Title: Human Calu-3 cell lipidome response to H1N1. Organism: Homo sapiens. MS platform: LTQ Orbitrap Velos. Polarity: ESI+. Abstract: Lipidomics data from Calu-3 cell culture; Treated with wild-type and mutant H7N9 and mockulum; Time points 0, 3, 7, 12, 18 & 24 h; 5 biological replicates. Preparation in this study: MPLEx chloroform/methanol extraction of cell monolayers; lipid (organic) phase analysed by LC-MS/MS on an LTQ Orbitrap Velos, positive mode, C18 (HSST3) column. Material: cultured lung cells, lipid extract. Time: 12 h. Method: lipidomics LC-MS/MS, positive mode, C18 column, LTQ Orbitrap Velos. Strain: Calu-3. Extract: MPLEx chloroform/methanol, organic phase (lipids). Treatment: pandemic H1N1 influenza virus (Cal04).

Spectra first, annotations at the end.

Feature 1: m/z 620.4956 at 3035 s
620.4942=275[precursor]  184.0711=214[C5H15NO4P+]  124.9984=46[C2H6O4P+]  104.1059=999[C5H14NO+]
Feature 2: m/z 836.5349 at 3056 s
651.5285=47[C43H71O4+ loss of C3H8NO6P]  542.4222=46  341.3016=166[C21H41O3+]  184.0714=999[C5H15NO4P+]  159.1162=49  131.0840=67[C10H11+]  117.0690=64[C9H9+]  109.1001=51[C8H13+]  107.0842=53[C8H11+]  105.0685=66[C8H9+]  97.0999=46[C7H13+]  95.0848=114[C7H11+]  93.0689=63[C7H9+]  91.0533=102[C7H7+]
Feature 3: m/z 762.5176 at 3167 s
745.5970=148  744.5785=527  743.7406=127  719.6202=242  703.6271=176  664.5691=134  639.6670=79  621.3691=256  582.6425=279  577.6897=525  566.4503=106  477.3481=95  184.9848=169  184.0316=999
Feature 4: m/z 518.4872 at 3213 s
280.2607=185[C18H34NO+]  262.2501=999[C18H32N+]  250.2504=130[C17H32N+]
Feature 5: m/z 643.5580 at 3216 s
643.5574=551[precursor]  191.1771=238[C14H23+]  135.1152=327[C10H15+]  133.0997=148[C10H13+]  123.1155=322[C9H15+]  121.0998=485[C9H13+]  119.0842=147[C9H11+]  109.1000=649[C8H13+]  107.0844=537[C8H11+]  105.0688=206[C8H9+]  97.1001=307[C7H13+]  95.0845=999[C7H11+]  93.0689=740[C7H9+]  91.0532=267[C7H7+]
Feature 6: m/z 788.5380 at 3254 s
647.4932=77[C36H72O7P+ loss of C6H7NO3]  187.0790=59  186.0753=271  185.0746=264  184.0711=999[C5H15NO4P+]  164.0067=31
Feature 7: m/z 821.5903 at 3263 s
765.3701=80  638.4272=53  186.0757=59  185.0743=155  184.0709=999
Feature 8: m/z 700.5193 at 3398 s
364.2569=179[C18H39NO4P+]  339.2851=30  337.2697=999[C21H37O3+]  311.2542=66[C19H35O3+]  266.2809=111[C18H36N+]  245.2234=53[C18H29+]  161.1305=36  133.0996=31  123.1154=43[C9H15+]  121.0997=35  109.1000=70[C8H13+]  95.0845=82[C7H11+]
Feature 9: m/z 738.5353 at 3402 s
378.2724=423[C19H41NO4P+]  361.2697=552[C23H37O3+]  280.2967=999[C19H38N+]  203.1768=315[C15H23+]  184.0712=502[C5H15NO4P+]  133.0997=445[C10H13+]  129.0532=434[C6H9O3+]  121.0998=372[C9H13+]  119.0843=668[C9H11+]  107.0844=354[C8H11+]  105.0688=464[C8H9+]  95.0845=539[C7H11+]  93.0689=510[C7H9+]  91.0533=532[C7H7+]
Feature 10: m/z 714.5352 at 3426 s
390.2726=157[C20H41NO4P+]  378.2726=48[C19H41NO4P+]  376.2572=72[C19H39NO4P+]  339.2854=478[C21H39O3+]  337.2699=275[C21H37O3+]  325.2702=999[C20H37O3+]  311.2545=54[C19H35O3+]  292.2964=60[C20H38N+]  149.1308=30  135.1154=49[C10H15+]  121.0998=44[C9H13+]  109.1000=33  97.1002=31  95.0846=60[C7H11+]
Feature 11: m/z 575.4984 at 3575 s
575.4963=562[precursor]  263.2339=293[C18H31O+]  163.1462=127[C12H19+]  149.1307=181[C11H17+]  137.1309=189[C10H17+]  135.1153=355[C10H15+]  123.1156=362[C9H15+]  121.0999=438[C9H13+]  111.1158=104[C8H15+]  109.1001=642[C8H13+]  107.0844=175[C8H11+]  97.1002=294[C7H13+]  95.0846=999[C7H11+]  93.0690=186[C7H9+]
Feature 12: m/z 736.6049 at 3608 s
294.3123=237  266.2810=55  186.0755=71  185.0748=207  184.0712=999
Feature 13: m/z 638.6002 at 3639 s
638.6002=999[precursor]  311.2907=859[C20H39O2+]  283.2598=861[C18H35O2+]
Feature 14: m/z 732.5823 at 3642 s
369.3232=102  368.3202=149  367.3167=85[C23H43O3+]  340.2890=39  184.0713=999[C5H15NO4P+]
Feature 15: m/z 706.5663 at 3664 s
565.5486=232[C37H73O3+ loss of C2H8NO4P]  315.2766=92  314.2734=178  313.2700=118[C19H37O3+]  282.2758=58[C18H36NO+]  184.0710=999[C5H15NO4P+]
Feature 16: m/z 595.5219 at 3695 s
339.2854=999[C21H39O3+]  313.2702=623[C19H37O3+]  265.2495=468[C18H33O+]  257.2445=445[C16H33O2+]  247.2391=244[C18H31+]  239.2340=270[C16H31O+]  149.1307=165[C11H17+]  135.1153=240[C10H15+]  123.1155=233[C9H15+]  121.0999=243[C9H13+]  111.1157=136[C8H15+]  109.1001=402[C8H13+]  97.1002=284[C7H13+]  95.0846=515[C7H11+]
Feature 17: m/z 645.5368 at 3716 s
361.2700=188[C23H37O3+]  341.3014=657[C21H41O3+]  287.2337=999[C20H31O+]  269.2234=528[C20H29+]  259.2391=216[C19H31+]  245.2236=84[C18H29+]  203.1769=373[C15H23+]  189.1615=254[C14H21+]  185.1301=99[C14H17+]  175.1460=153[C13H19+]  133.0998=102[C10H13+]  121.1000=81[C9H13+]  119.0843=95[C9H11+]  95.0846=96[C7H11+]
Feature 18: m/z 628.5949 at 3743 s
280.2606=203[C18H34NO+]  264.2657=148[C18H34N+]  262.2500=999[C18H32N+]  250.2502=116[C17H32N+]
Feature 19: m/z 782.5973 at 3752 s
599.4914=57  577.5060=49  420.3195=38  392.2878=177[C20H43NO4P+]  391.3160=999[C25H43O3+]  363.2847=154[C23H39O3+]  294.3118=119[C20H40N+]  265.2687=64  264.2651=70[C18H34N+]  184.0709=287[C5H15NO4P+]  146.9802=113  121.0997=40[C9H13+]  109.0999=48[C8H13+]  95.0845=73[C7H11+]
Feature 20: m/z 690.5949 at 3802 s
655.5571=86[C43H75O4+ loss of H2O + NH3]  389.3001=492[C25H41O3+]  341.3013=799[C21H41O3+]  315.2646=227[C22H35O+]  297.2552=115[C22H33+]  217.1929=83[C16H25+]  203.1769=107[C15H23+]  184.0711=999  135.1149=73[C10H15+]  133.0997=75[C10H13+]  121.0996=98[C9H13+]  119.0844=78[C9H11+]  109.1001=89[C8H13+]  95.0845=151[C7H11+]

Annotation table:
1 (620.4956): Lipid LPC O-26:1 (C34H70NO6P, [M+H]+); chains and positions are not fixed.
2 (836.5349): Likely formula C46H78NO10P ([M+H]+, ion C46H79NO10P+). Likely class: Glycerophospholipids.
3 (762.5176): No annotation.
4 (518.4872): Ion formula C34H64NO2+; adduct and structure open. Confidence 1.00.
5 (643.5580): Ion formula probably C42H75O4+.
6 (788.5380): Lipid PS 36:2 (C42H78NO10P, [M+H]+); chains and positions are not fixed.
7 (821.5903): No confident match or formula.
8 (700.5193): Ion formula C39H75NO7P+; adduct and structure open. Likely class: Glycerophospholipids. Confidence 0.99.
9 (738.5353): [M+H]+ of PC O-34:5, C42H76NO7P (rule-based lipid annotation). Only the total of carbons and double bonds is known.
10 (714.5352): Ion formula C40H77NO7P+; adduct and structure open. Likely class: Glycerophospholipids.
11 (575.4984): Ion formula C37H67O4+; adduct and structure open. Likely class: Glycerolipids.
12 (736.6049): Unassigned.
13 (638.6002): Ion formula C40H80NO4+; adduct and structure open.
14 (732.5823): Lipid: PC O-33:1 (C41H82NO7P, [M+H]+).
15 (706.5663): Ion formula C39H81NO7P+; adduct and structure open. Likely class: Glycerophospholipids. Confidence 1.00.
16 (595.5219): Likely formula C37H70O5 ([M+H]+, ion C37H71O5+). Likely class: Glycerolipids.
17 (645.5368): Likely formula C41H72O5 ([M+H]+, ion C41H73O5+). Likely class: Glycerolipids.
18 (628.5949): Likely formula C42H79NO3 ([M+H-H2O]+, ion C42H78NO2+).
19 (782.5973): Ion formula C45H85NO7P+; adduct and structure open. Confidence 0.97.
20 (690.5949): Fragments are those of a diacylglycerol. Mass fits DG 18:0_22:4, C43H76O5, as [M+NH4]+.
